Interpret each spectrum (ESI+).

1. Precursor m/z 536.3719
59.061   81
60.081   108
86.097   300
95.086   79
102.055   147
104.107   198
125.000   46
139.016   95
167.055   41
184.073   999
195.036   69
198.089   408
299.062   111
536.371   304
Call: [M+H]+ of LPC 19:1, C27H54NO7P (rule-based lipid annotation). RT = 260 s.
Annotated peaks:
60.081 C3H10N+
86.097 C5H12N+
95.086 C7H11+
102.055 C4H8NO2+
104.107 C5H14NO+
125.000 C2H6O4P+
139.016 C3H8O4P+
184.073 C5H15NO4P+
198.089 C6H17NO4P+
536.371 precursor

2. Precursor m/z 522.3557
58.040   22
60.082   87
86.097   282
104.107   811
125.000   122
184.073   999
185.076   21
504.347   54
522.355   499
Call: Level 3: LPC 18:1 | C26H52NO7P | [M+H]+. The chain is known only by its carbons and double bonds. RT = 262 s.
Annotated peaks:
60.082 C3H10N+
86.097 C5H12N+
104.107 C5H14NO+
125.000 C2H6O4P+
184.073 C5H15NO4P+
504.347 C26H51NO6P+ (H2O lost)
522.355 precursor

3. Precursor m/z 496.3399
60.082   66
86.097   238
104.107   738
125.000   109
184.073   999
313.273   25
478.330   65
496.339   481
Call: Fragments are those of a lysophosphatidylcholine. Mass fits LPC 16:0, C24H50NO7P, as [M+H]+. RT = 263 s.
Annotated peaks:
60.082 C3H10N+
86.097 C5H12N+
104.107 C5H14NO+
125.000 C2H6O4P+
184.073 C5H15NO4P+
478.330 C24H49NO6P+ (H2O lost)
496.339 precursor

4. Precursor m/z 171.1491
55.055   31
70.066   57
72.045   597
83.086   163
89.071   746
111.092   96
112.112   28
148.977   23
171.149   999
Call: Ion C9H19N2O+, likely [M+H]+ of C9H18N2O; structure open. (p = 0.92). RT = 263 s.
Ranked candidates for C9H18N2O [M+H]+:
28% 3-Cyclohexyl-1,1-dimethylurea, CN(C)C(=O)NC1CCCCC1
72% other
Annotated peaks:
55.055 C4H7+
70.066 C4H8N+
72.045 C3H6NO+ (C6H13N lost)
83.086 C6H11+ (C3H8N2O lost)
89.071 C3H9N2O+ (C6H10 lost)
111.092 C6H11N2+ (C3H8O lost)
171.149 precursor

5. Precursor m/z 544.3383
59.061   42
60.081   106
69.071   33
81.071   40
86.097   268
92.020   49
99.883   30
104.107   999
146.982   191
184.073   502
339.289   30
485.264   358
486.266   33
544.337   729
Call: Ion C26H52NNaO7P+, likely [M+Na]+ of C26H52NO7P; structure open. Class: Glycerophospholipids. (p = 0.97). RT = 266 s.
Annotated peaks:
60.081 C3H10N+
86.097 C5H12N+
104.107 C5H14NO+
146.982 C2H5NaO4P+
485.264 C23H43NaO7P+ (C3H9N lost)
544.337 precursor

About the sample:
Organism: Homo sapiens
MS platform: Q-Exactive MS
Study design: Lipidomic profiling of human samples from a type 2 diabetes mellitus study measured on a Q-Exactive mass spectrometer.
Data set: Lipidomic data of type 2 diabetes mellitus collected via Q-Exactive MS
